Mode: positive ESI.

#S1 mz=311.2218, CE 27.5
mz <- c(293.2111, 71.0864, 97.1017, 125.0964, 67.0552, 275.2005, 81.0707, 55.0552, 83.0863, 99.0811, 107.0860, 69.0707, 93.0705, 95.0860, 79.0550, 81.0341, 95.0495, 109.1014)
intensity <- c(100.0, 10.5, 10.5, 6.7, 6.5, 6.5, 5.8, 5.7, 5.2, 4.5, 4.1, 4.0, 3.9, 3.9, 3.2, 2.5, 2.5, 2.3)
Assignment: The ion is C18H31O4+. Estimated probability 1.00.
Peak assignments: m/z 55.0552 C4H7+; m/z 67.0552 C5H7+; m/z 69.0707 C5H9+; m/z 71.0864 C5H11+; m/z 81.0707 C6H9+; m/z 83.0863 C6H11+; m/z 97.1017 C7H13+; m/z 99.0811 C6H11O+; m/z 107.0860 C8H11+; m/z 125.0964 C8H13O+; m/z 275.2005 C18H27O2+; m/z 293.2111 C18H29O3+

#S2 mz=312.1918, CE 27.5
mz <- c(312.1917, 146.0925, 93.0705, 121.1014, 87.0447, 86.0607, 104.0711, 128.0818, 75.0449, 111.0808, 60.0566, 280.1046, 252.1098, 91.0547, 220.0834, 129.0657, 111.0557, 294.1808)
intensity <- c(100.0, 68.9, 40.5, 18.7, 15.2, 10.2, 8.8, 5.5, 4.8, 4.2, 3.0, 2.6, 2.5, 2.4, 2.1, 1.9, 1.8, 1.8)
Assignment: Best ion formula, uncertain: C15H26N3O4+. Estimated probability 0.60.
Peak assignments: m/z 75.0449 C3H7O2+; m/z 86.0607 C4H8NO+; m/z 87.0447 C4H7O2+; m/z 93.0705 C7H9+; m/z 104.0711 C4H10NO2+; m/z 111.0808 C7H11O+; m/z 121.1014 C9H13+; m/z 128.0818 C5H10N3O+; m/z 146.0925 C5H12N3O2+; m/z 312.1917 C15H26N3O4+ precursor

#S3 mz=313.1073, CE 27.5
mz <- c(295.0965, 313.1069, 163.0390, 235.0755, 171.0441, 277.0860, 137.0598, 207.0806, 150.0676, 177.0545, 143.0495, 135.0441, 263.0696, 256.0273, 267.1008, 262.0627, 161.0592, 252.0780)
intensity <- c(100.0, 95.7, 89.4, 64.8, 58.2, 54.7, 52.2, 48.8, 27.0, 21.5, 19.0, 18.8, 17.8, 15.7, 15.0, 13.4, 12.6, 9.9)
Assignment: The ion is C18H17O5+. Estimated probability 1.00.
Peak assignments: m/z 135.0441 C8H7O2+; m/z 137.0598 C8H9O2+; m/z 143.0495 C10H7O+; m/z 150.0676 C9H10O2+•; m/z 161.0592 C10H9O2+; m/z 163.0390 C9H7O3+; m/z 171.0441 C11H7O2+; m/z 177.0545 C10H9O3+; m/z 207.0806 C15H11O+; m/z 235.0755 C16H11O2+; m/z 262.0627 C17H10O3+•; m/z 277.0860 C18H13O3+; m/z 295.0965 C18H15O4+; m/z 313.1069 C18H17O5+ precursor

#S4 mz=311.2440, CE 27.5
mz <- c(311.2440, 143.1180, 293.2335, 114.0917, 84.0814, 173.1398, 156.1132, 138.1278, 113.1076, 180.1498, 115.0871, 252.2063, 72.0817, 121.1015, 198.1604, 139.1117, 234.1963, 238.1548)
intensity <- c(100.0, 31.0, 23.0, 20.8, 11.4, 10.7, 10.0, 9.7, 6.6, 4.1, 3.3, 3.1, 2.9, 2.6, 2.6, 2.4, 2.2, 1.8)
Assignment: The ion is C16H31N4O2+. Estimated probability 0.97.
Peak assignments: m/z 72.0817 C4H10N+; m/z 84.0814 C5H10N+; m/z 113.1076 C6H13N2+; m/z 114.0917 C6H12NO+; m/z 115.0871 C5H11N2O+; m/z 121.1015 C9H13+; m/z 138.1278 C9H16N+; m/z 139.1117 C9H15O+; m/z 143.1180 C7H15N2O+; m/z 156.1132 C7H14N3O+; m/z 173.1398 C7H17N4O+; m/z 180.1498 C10H18N3+; m/z 198.1604 C10H20N3O+; m/z 234.1963 C14H24N3+; m/z 238.1548 C12H20N3O2+; m/z 293.2335 C16H29N4O+; m/z 311.2440 C16H31N4O2+ precursor

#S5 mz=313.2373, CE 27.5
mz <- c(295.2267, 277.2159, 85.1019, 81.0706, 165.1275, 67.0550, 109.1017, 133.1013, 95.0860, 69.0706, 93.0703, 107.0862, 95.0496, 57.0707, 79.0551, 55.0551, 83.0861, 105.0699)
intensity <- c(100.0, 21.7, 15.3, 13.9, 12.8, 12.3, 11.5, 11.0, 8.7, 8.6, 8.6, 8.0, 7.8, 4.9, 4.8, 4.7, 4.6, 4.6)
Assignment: C18H33O4+; most likely C18H32O4 as [M+H]+. No structure assigned. Estimated probability 0.90.
Peak assignments: m/z 55.0551 C4H7+; m/z 57.0707 C4H9+; m/z 67.0550 C5H7+; m/z 69.0706 C5H9+; m/z 79.0551 C6H7+; m/z 81.0706 C6H9+; m/z 83.0861 C6H11+; m/z 85.1019 C6H13+; m/z 93.0703 C7H9+; m/z 95.0496 C6H7O+; m/z 95.0860 C7H11+; m/z 105.0699 C8H9+; m/z 107.0862 C8H11+; m/z 109.1017 C8H13+; m/z 133.1013 C10H13+; m/z 165.1275 C11H17O+; m/z 277.2159 C18H29O2+; m/z 295.2267 C18H31O3+

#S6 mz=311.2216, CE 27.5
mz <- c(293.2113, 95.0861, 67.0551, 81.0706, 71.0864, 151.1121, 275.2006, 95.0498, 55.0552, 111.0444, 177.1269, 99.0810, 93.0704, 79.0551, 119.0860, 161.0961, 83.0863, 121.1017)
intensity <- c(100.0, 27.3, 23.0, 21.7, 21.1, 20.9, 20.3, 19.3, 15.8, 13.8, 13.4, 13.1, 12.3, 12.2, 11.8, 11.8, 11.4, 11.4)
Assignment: The ion is C18H31O4+. Estimated probability 1.00.
Peak assignments: m/z 55.0552 C4H7+; m/z 67.0551 C5H7+; m/z 71.0864 C5H11+; m/z 79.0551 C6H7+; m/z 81.0706 C6H9+; m/z 83.0863 C6H11+; m/z 93.0704 C7H9+; m/z 95.0498 C6H7O+; m/z 95.0861 C7H11+; m/z 99.0810 C6H11O+; m/z 111.0444 C6H7O2+; m/z 119.0860 C9H11+; m/z 121.1017 C9H13+; m/z 151.1121 C10H15O+; m/z 161.0961 C11H13O+; m/z 177.1269 C12H17O+; m/z 275.2006 C18H27O2+; m/z 293.2113 C18H29O3+

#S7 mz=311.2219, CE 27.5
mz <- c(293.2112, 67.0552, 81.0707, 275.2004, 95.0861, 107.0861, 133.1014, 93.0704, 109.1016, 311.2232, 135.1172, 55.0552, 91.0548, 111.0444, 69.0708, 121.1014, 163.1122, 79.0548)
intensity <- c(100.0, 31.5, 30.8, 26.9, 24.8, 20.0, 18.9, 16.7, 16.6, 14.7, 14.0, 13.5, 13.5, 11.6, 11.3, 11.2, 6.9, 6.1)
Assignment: The ion is C18H31O4+. Estimated probability 1.00.
Peak assignments: m/z 55.0552 C4H7+; m/z 67.0552 C5H7+; m/z 69.0708 C5H9+; m/z 79.0548 C6H7+; m/z 81.0707 C6H9+; m/z 91.0548 C7H7+; m/z 93.0704 C7H9+; m/z 95.0861 C7H11+; m/z 107.0861 C8H11+; m/z 109.1016 C8H13+; m/z 111.0444 C6H7O2+; m/z 121.1014 C9H13+; m/z 133.1014 C10H13+; m/z 135.1172 C10H15+; m/z 163.1122 C11H15O+; m/z 275.2004 C18H27O2+; m/z 293.2112 C18H29O3+; m/z 311.2232 C18H31O4+ precursor

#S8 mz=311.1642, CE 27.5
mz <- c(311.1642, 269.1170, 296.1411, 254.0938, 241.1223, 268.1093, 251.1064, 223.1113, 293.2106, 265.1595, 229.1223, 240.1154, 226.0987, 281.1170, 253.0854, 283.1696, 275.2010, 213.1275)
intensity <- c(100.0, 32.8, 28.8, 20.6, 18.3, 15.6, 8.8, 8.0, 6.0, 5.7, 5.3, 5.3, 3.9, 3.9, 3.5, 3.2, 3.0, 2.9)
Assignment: The ion is C20H23O3+. Estimated probability 0.99.
Peak assignments: m/z 213.1275 C15H17O+; m/z 223.1113 C16H15O+; m/z 226.0987 C15H14O2+•; m/z 229.1223 C15H17O2+; m/z 240.1154 C16H16O2+•; m/z 241.1223 C16H17O2+; m/z 251.1064 C17H15O2+; m/z 253.0854 C16H13O3+; m/z 254.0938 C16H14O3+•; m/z 265.1595 C19H21O+; m/z 268.1093 C17H16O3+•; m/z 269.1170 C17H17O3+; m/z 281.1170 C18H17O3+; m/z 283.1696 C19H23O2+; m/z 296.1411 C19H20O3+•; m/z 311.1642 C20H23O3+ precursor

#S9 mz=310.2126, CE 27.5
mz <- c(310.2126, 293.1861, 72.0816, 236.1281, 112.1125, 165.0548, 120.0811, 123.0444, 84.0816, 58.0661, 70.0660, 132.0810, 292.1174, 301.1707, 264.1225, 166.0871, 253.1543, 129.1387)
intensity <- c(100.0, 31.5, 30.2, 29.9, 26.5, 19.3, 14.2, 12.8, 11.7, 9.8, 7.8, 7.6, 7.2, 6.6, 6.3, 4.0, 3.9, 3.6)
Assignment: C16H28N3O3+; most likely C16H27N3O3 as [M+H]+. No structure assigned. Class: Phenols. Estimated probability 0.96.
Peak assignments: m/z 58.0661 C3H8N+; m/z 70.0660 C4H8N+; m/z 72.0816 C4H10N+; m/z 84.0816 C5H10N+; m/z 112.1125 C7H14N+; m/z 120.0811 C8H10N+; m/z 123.0444 C7H7O2+; m/z 129.1387 C7H17N2+; m/z 132.0810 C9H10N+; m/z 165.0548 C9H9O3+; m/z 166.0871 C9H12NO2+; m/z 236.1281 C13H18NO3+; m/z 253.1543 C13H21N2O3+; m/z 293.1861 C16H25N2O3+; m/z 310.2126 C16H28N3O3+ precursor
Ranked candidates for C16H27N3O3 [M+H]+: 44% NCCCNCCCCNC(=O)CCc1ccc(O)c(O)c1; 56% none of these

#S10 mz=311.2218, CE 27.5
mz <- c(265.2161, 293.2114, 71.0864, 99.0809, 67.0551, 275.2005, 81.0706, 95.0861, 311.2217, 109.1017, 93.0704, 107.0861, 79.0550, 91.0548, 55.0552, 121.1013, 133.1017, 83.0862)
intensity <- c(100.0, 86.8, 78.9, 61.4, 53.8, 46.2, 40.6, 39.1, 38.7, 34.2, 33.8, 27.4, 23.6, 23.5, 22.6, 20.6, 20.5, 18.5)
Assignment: The ion is C18H31O4+. Estimated probability 1.00.
Peak assignments: m/z 55.0552 C4H7+; m/z 67.0551 C5H7+; m/z 71.0864 C5H11+; m/z 79.0550 C6H7+; m/z 81.0706 C6H9+; m/z 83.0862 C6H11+; m/z 91.0548 C7H7+; m/z 93.0704 C7H9+; m/z 95.0861 C7H11+; m/z 99.0809 C6H11O+; m/z 107.0861 C8H11+; m/z 109.1017 C8H13+; m/z 121.1013 C9H13+; m/z 133.1017 C10H13+; m/z 265.2161 C17H29O2+; m/z 275.2005 C18H27O2+; m/z 293.2114 C18H29O3+; m/z 311.2217 C18H31O4+ precursor

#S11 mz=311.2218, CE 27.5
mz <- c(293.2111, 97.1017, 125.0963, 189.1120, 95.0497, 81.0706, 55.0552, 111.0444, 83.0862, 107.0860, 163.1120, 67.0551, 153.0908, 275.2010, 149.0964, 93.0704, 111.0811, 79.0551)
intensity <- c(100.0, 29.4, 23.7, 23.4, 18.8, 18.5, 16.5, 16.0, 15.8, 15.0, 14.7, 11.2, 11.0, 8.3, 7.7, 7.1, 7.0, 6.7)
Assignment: The ion is C18H31O4+. Estimated probability 1.00.
Peak assignments: m/z 55.0552 C4H7+; m/z 67.0551 C5H7+; m/z 79.0551 C6H7+; m/z 81.0706 C6H9+; m/z 83.0862 C6H11+; m/z 93.0704 C7H9+; m/z 95.0497 C6H7O+; m/z 97.1017 C7H13+; m/z 107.0860 C8H11+; m/z 111.0444 C6H7O2+; m/z 111.0811 C7H11O+; m/z 125.0963 C8H13O+; m/z 149.0964 C10H13O+; m/z 153.0908 C9H13O2+; m/z 163.1120 C11H15O+; m/z 189.1120 C9H17O4+; m/z 275.2010 C18H27O2+; m/z 293.2111 C18H29O3+

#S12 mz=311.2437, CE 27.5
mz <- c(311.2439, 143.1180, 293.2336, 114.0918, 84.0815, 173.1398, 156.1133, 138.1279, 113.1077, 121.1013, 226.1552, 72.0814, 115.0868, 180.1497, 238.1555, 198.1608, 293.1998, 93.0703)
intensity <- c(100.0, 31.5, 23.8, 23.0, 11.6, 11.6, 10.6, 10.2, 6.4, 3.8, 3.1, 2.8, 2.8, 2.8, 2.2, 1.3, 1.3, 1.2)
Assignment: The ion is C16H31N4O2+. Estimated probability 0.97.
Peak assignments: m/z 72.0814 C4H10N+; m/z 84.0815 C5H10N+; m/z 113.1077 C6H13N2+; m/z 114.0918 C6H12NO+; m/z 115.0868 C5H11N2O+; m/z 121.1013 C9H13+; m/z 138.1279 C9H16N+; m/z 143.1180 C7H15N2O+; m/z 156.1133 C7H14N3O+; m/z 173.1398 C7H17N4O+; m/z 180.1497 C10H18N3+; m/z 198.1608 C10H20N3O+; m/z 226.1552 C11H20N3O2+; m/z 238.1555 C12H20N3O2+; m/z 293.2336 C16H29N4O+; m/z 311.2439 C16H31N4O2+ precursor

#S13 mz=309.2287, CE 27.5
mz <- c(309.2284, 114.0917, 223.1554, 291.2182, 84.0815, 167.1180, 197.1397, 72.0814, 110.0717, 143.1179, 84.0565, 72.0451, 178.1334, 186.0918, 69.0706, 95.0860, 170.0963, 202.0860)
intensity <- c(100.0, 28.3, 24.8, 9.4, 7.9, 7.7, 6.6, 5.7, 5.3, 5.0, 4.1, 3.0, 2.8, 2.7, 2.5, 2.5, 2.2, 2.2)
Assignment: The ion is C16H29N4O2+. Estimated probability 0.98.
Peak assignments: m/z 69.0706 C5H9+; m/z 72.0451 C3H6NO+; m/z 72.0814 C4H10N+; m/z 84.0565 C3H6N3+; m/z 84.0815 C5H10N+; m/z 95.0860 C7H11+; m/z 110.0717 C5H8N3+; m/z 114.0917 C6H12NO+; m/z 143.1179 C7H15N2O+; m/z 167.1180 C9H15N2O+; m/z 178.1334 C10H16N3+; m/z 197.1397 C9H17N4O+; m/z 223.1554 C11H19N4O+; m/z 291.2182 C16H27N4O+; m/z 309.2284 C16H29N4O2+ precursor

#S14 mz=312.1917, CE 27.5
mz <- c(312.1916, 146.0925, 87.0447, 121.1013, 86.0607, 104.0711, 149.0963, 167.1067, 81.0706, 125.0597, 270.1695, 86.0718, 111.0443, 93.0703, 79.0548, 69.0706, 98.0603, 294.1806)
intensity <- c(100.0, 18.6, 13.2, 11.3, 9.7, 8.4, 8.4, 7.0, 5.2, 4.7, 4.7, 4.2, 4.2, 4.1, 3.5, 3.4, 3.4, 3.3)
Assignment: Best ion formula, uncertain: C15H26N3O4+. Estimated probability 0.84.
Peak assignments: m/z 69.0706 C5H9+; m/z 79.0548 C6H7+; m/z 81.0706 C6H9+; m/z 86.0607 C4H8NO+; m/z 86.0718 C3H8N3+; m/z 87.0447 C4H7O2+; m/z 93.0703 C7H9+; m/z 98.0603 C5H8NO+; m/z 104.0711 C4H10NO2+; m/z 111.0443 C6H7O2+; m/z 121.1013 C9H13+; m/z 125.0597 C7H9O2+; m/z 146.0925 C5H12N3O2+; m/z 149.0963 C10H13O+; m/z 167.1067 C10H15O2+; m/z 312.1916 C15H26N3O4+ precursor

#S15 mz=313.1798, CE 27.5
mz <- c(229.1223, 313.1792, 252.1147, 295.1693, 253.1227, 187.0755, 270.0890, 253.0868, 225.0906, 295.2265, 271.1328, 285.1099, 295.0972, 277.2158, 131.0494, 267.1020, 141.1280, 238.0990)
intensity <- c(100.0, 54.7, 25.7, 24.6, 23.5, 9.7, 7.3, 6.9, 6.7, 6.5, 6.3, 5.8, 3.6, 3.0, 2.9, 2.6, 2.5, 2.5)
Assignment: The ion is C20H25O3+. Estimated probability 1.00.
Peak assignments: m/z 187.0755 C12H11O2+; m/z 225.0906 C15H13O2+; m/z 229.1223 C15H17O2+; m/z 252.1147 C17H16O2+•; m/z 253.1227 C17H17O2+; m/z 271.1328 C17H19O3+; m/z 295.1693 C20H23O2+; m/z 313.1792 C20H25O3+ precursor

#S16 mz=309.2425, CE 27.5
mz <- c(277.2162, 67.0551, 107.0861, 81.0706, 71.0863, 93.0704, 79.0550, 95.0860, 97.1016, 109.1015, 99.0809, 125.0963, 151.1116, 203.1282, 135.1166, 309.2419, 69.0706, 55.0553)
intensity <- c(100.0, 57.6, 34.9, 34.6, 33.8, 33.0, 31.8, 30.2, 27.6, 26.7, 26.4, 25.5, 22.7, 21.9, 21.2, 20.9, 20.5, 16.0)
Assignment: The ion is C19H33O3+. Estimated probability 1.00.
Peak assignments: m/z 55.0553 C4H7+; m/z 67.0551 C5H7+; m/z 69.0706 C5H9+; m/z 71.0863 C5H11+; m/z 79.0550 C6H7+; m/z 81.0706 C6H9+; m/z 93.0704 C7H9+; m/z 95.0860 C7H11+; m/z 97.1016 C7H13+; m/z 99.0809 C6H11O+; m/z 107.0861 C8H11+; m/z 109.1015 C8H13+; m/z 125.0963 C8H13O+; m/z 135.1166 C10H15+; m/z 151.1116 C10H15O+; m/z 277.2162 C18H29O2+; m/z 309.2419 C19H33O3+ precursor

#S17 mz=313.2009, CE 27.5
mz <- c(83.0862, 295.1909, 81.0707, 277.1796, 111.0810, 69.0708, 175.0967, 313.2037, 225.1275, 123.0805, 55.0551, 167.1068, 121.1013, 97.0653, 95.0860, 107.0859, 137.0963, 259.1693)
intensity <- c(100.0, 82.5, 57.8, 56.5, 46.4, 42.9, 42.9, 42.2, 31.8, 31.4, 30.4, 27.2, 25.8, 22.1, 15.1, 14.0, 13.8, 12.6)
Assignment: The ion is C17H29O5+. Estimated probability 0.93.
Peak assignments: m/z 55.0551 C4H7+; m/z 69.0708 C5H9+; m/z 81.0707 C6H9+; m/z 83.0862 C6H11+; m/z 95.0860 C7H11+; m/z 97.0653 C6H9O+; m/z 107.0859 C8H11+; m/z 111.0810 C7H11O+; m/z 121.1013 C9H13+; m/z 123.0805 C8H11O+; m/z 137.0963 C9H13O+; m/z 167.1068 C10H15O2+; m/z 175.0967 C8H15O4+; m/z 225.1275 C16H17O+; m/z 259.1693 C17H23O2+; m/z 277.1796 C17H25O3+; m/z 295.1909 C17H27O4+; m/z 313.2037 C17H29O5+ precursor

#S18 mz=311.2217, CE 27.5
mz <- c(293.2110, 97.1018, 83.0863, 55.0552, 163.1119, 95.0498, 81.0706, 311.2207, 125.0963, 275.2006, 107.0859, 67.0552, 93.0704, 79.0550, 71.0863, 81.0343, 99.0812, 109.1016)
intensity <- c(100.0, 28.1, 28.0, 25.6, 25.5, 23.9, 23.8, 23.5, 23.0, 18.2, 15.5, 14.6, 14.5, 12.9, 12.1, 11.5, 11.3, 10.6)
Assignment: The ion is C18H31O4+. Estimated probability 1.00.
Peak assignments: m/z 55.0552 C4H7+; m/z 67.0552 C5H7+; m/z 71.0863 C5H11+; m/z 79.0550 C6H7+; m/z 81.0343 C5H5O+; m/z 81.0706 C6H9+; m/z 83.0863 C6H11+; m/z 93.0704 C7H9+; m/z 95.0498 C6H7O+; m/z 97.1018 C7H13+; m/z 99.0812 C6H11O+; m/z 107.0859 C8H11+; m/z 109.1016 C8H13+; m/z 125.0963 C8H13O+; m/z 163.1119 C11H15O+; m/z 275.2006 C18H27O2+; m/z 293.2110 C18H29O3+; m/z 311.2207 C18H31O4+ precursor

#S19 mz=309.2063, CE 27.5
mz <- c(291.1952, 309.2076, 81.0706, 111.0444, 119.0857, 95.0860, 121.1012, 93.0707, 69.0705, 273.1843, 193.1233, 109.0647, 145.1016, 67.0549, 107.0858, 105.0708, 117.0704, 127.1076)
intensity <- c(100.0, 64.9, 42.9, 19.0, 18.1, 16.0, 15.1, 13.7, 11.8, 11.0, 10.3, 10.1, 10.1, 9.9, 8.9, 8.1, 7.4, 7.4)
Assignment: The ion is C18H29O4+. Estimated probability 0.98.
Peak assignments: m/z 67.0549 C5H7+; m/z 69.0705 C5H9+; m/z 81.0706 C6H9+; m/z 93.0707 C7H9+; m/z 95.0860 C7H11+; m/z 105.0708 C8H9+; m/z 107.0858 C8H11+; m/z 109.0647 C7H9O+; m/z 111.0444 C6H7O2+; m/z 117.0704 C9H9+; m/z 119.0857 C9H11+; m/z 121.1012 C9H13+; m/z 145.1016 C11H13+; m/z 193.1233 C12H17O2+; m/z 291.1952 C18H27O3+; m/z 309.2076 C18H29O4+ precursor

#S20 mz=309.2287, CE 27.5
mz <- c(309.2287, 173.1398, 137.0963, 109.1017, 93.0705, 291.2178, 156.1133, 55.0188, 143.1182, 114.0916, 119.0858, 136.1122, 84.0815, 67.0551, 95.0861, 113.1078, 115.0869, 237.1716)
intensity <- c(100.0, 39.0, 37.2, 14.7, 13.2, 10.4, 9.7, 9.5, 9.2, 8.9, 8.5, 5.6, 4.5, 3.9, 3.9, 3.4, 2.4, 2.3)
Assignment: C16H29N4O2+; most likely C16H28N4O2 as [M+H]+. No structure assigned. Estimated probability 0.86.
Peak assignments: m/z 55.0188 C3H3O+; m/z 67.0551 C5H7+; m/z 84.0815 C5H10N+; m/z 93.0705 C7H9+; m/z 95.0861 C7H11+; m/z 109.1017 C8H13+; m/z 113.1078 C6H13N2+; m/z 114.0916 C6H12NO+; m/z 115.0869 C5H11N2O+; m/z 119.0858 C9H11+; m/z 136.1122 C9H14N+; m/z 137.0963 C9H13O+; m/z 143.1182 C7H15N2O+; m/z 156.1133 C7H14N3O+; m/z 173.1398 C7H17N4O+; m/z 237.1716 C12H21N4O+; m/z 291.2178 C16H27N4O+; m/z 309.2287 C16H29N4O2+ precursor

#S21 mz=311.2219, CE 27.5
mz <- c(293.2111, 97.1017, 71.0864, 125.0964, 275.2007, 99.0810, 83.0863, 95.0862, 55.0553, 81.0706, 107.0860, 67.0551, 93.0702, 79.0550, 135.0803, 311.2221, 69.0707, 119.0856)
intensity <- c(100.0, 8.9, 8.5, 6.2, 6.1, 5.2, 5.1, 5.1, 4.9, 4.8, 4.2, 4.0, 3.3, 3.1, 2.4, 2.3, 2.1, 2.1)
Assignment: The ion is C18H31O4+. Estimated probability 1.00.
Peak assignments: m/z 55.0553 C4H7+; m/z 67.0551 C5H7+; m/z 71.0864 C5H11+; m/z 81.0706 C6H9+; m/z 83.0863 C6H11+; m/z 95.0862 C7H11+; m/z 97.1017 C7H13+; m/z 99.0810 C6H11O+; m/z 107.0860 C8H11+; m/z 125.0964 C8H13O+; m/z 275.2007 C18H27O2+; m/z 293.2111 C18H29O3+; m/z 311.2221 C18H31O4+ precursor

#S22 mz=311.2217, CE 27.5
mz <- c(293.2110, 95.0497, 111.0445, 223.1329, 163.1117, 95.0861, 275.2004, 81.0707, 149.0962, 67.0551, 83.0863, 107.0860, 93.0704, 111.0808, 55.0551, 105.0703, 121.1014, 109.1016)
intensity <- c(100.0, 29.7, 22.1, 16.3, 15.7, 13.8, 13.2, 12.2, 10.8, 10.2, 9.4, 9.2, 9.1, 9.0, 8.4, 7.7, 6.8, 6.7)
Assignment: The ion is C18H31O4+. Estimated probability 1.00.
Peak assignments: m/z 55.0551 C4H7+; m/z 67.0551 C5H7+; m/z 81.0707 C6H9+; m/z 83.0863 C6H11+; m/z 93.0704 C7H9+; m/z 95.0497 C6H7O+; m/z 95.0861 C7H11+; m/z 105.0703 C8H9+; m/z 107.0860 C8H11+; m/z 109.1016 C8H13+; m/z 111.0445 C6H7O2+; m/z 111.0808 C7H11O+; m/z 121.1014 C9H13+; m/z 149.0962 C10H13O+; m/z 163.1117 C11H15O+; m/z 223.1329 C13H19O3+; m/z 275.2004 C18H27O2+; m/z 293.2110 C18H29O3+

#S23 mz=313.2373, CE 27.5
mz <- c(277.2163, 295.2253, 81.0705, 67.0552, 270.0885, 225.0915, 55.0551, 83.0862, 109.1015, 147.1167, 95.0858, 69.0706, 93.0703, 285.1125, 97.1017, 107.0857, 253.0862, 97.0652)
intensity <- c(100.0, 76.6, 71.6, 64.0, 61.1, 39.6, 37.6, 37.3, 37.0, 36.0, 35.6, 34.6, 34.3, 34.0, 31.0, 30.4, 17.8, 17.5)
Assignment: The ion is C18H33O4+. Estimated probability 1.00.
Peak assignments: m/z 55.0551 C4H7+; m/z 67.0552 C5H7+; m/z 69.0706 C5H9+; m/z 81.0705 C6H9+; m/z 83.0862 C6H11+; m/z 93.0703 C7H9+; m/z 95.0858 C7H11+; m/z 97.0652 C6H9O+; m/z 97.1017 C7H13+; m/z 107.0857 C8H11+; m/z 109.1015 C8H13+; m/z 147.1167 C11H15+; m/z 277.2163 C18H29O2+

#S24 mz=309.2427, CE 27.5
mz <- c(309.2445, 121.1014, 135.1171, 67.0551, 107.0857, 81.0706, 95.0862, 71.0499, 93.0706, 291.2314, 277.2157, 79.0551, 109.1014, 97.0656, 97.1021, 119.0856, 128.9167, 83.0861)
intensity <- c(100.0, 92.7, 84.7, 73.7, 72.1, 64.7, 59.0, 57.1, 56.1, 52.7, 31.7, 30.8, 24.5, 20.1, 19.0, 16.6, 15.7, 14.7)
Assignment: The ion is C19H33O3+. Estimated probability 0.99.
Peak assignments: m/z 67.0551 C5H7+; m/z 71.0499 C4H7O+; m/z 79.0551 C6H7+; m/z 81.0706 C6H9+; m/z 83.0861 C6H11+; m/z 93.0706 C7H9+; m/z 95.0862 C7H11+; m/z 97.0656 C6H9O+; m/z 97.1021 C7H13+; m/z 107.0857 C8H11+; m/z 109.1014 C8H13+; m/z 119.0856 C9H11+; m/z 121.1014 C9H13+; m/z 135.1171 C10H15+; m/z 277.2157 C18H29O2+; m/z 291.2314 C19H31O2+; m/z 309.2445 C19H33O3+ precursor

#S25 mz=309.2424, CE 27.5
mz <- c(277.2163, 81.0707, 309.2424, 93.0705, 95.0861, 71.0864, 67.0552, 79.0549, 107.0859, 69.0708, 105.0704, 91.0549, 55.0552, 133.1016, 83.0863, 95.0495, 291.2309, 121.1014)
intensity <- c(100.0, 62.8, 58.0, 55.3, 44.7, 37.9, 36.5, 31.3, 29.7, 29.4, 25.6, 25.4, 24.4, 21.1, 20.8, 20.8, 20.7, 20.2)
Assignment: The ion is C19H33O3+. Estimated probability 0.90.
Peak assignments: m/z 55.0552 C4H7+; m/z 67.0552 C5H7+; m/z 69.0708 C5H9+; m/z 71.0864 C5H11+; m/z 79.0549 C6H7+; m/z 81.0707 C6H9+; m/z 83.0863 C6H11+; m/z 91.0549 C7H7+; m/z 93.0705 C7H9+; m/z 95.0495 C6H7O+; m/z 95.0861 C7H11+; m/z 105.0704 C8H9+; m/z 107.0859 C8H11+; m/z 121.1014 C9H13+; m/z 133.1016 C10H13+; m/z 277.2163 C18H29O2+; m/z 309.2424 C19H33O3+ precursor

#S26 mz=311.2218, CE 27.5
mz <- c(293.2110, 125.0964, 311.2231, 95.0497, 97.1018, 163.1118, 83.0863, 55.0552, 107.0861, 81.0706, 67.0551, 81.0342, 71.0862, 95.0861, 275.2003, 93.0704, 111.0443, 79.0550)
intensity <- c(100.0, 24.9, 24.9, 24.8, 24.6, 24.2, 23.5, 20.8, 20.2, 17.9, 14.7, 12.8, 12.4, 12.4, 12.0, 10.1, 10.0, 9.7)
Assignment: The ion is C18H31O4+. Estimated probability 1.00.
Peak assignments: m/z 55.0552 C4H7+; m/z 67.0551 C5H7+; m/z 71.0862 C5H11+; m/z 79.0550 C6H7+; m/z 81.0342 C5H5O+; m/z 81.0706 C6H9+; m/z 83.0863 C6H11+; m/z 93.0704 C7H9+; m/z 95.0497 C6H7O+; m/z 95.0861 C7H11+; m/z 97.1018 C7H13+; m/z 107.0861 C8H11+; m/z 111.0443 C6H7O2+; m/z 125.0964 C8H13O+; m/z 163.1118 C11H15O+; m/z 275.2003 C18H27O2+; m/z 293.2110 C18H29O3+; m/z 311.2231 C18H31O4+ precursor

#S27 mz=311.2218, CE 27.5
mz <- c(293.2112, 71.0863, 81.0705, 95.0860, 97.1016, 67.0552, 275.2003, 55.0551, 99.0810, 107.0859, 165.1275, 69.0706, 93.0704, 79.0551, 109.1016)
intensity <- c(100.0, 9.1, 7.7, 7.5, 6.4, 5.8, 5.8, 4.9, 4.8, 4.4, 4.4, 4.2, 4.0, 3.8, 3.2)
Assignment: The ion is C18H31O4+. Estimated probability 1.00.
Peak assignments: m/z 55.0551 C4H7+; m/z 67.0552 C5H7+; m/z 69.0706 C5H9+; m/z 71.0863 C5H11+; m/z 81.0705 C6H9+; m/z 93.0704 C7H9+; m/z 95.0860 C7H11+; m/z 97.1016 C7H13+; m/z 99.0810 C6H11O+; m/z 107.0859 C8H11+; m/z 165.1275 C11H17O+; m/z 275.2003 C18H27O2+; m/z 293.2112 C18H29O3+

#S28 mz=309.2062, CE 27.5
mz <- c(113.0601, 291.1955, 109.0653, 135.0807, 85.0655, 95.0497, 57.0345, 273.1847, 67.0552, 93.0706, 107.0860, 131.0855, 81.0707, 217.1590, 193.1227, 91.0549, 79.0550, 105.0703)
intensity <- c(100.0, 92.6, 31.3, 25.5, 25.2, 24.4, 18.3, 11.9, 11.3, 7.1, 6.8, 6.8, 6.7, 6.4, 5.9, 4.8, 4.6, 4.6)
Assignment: The ion is C18H29O4+. Estimated probability 0.97.
Peak assignments: m/z 57.0345 C3H5O+; m/z 67.0552 C5H7+; m/z 79.0550 C6H7+; m/z 81.0707 C6H9+; m/z 85.0655 C5H9O+; m/z 91.0549 C7H7+; m/z 93.0706 C7H9+; m/z 95.0497 C6H7O+; m/z 105.0703 C8H9+; m/z 107.0860 C8H11+; m/z 109.0653 C7H9O+; m/z 113.0601 C6H9O2+; m/z 131.0855 C10H11+; m/z 135.0807 C9H11O+; m/z 193.1227 C12H17O2+; m/z 217.1590 C15H21O+; m/z 273.1847 C18H25O2+; m/z 291.1955 C18H27O3+

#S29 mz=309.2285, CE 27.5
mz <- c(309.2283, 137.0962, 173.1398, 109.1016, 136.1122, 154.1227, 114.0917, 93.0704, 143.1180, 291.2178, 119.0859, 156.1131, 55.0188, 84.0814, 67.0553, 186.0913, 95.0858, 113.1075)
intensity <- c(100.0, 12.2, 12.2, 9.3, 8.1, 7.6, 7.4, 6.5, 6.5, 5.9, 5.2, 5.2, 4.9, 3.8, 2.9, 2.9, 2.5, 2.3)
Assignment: C16H29N4O2+; most likely C16H28N4O2 as [M+H]+. No structure assigned. Estimated probability 0.86.
Peak assignments: m/z 55.0188 C3H3O+; m/z 67.0553 C5H7+; m/z 84.0814 C5H10N+; m/z 93.0704 C7H9+; m/z 95.0858 C7H11+; m/z 109.1016 C8H13+; m/z 113.1075 C6H13N2+; m/z 114.0917 C6H12NO+; m/z 119.0859 C9H11+; m/z 136.1122 C9H14N+; m/z 137.0962 C9H13O+; m/z 143.1180 C7H15N2O+; m/z 154.1227 C9H16NO+; m/z 156.1131 C7H14N3O+; m/z 173.1398 C7H17N4O+; m/z 291.2178 C16H27N4O+; m/z 309.2283 C16H29N4O2+ precursor

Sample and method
Organism listed for the study: Selaginella moellendorffii
MS platform: Q Exactive
Title: Reference metabolome of Selaginella moellendorffii, several tissues, redundant spectra removed
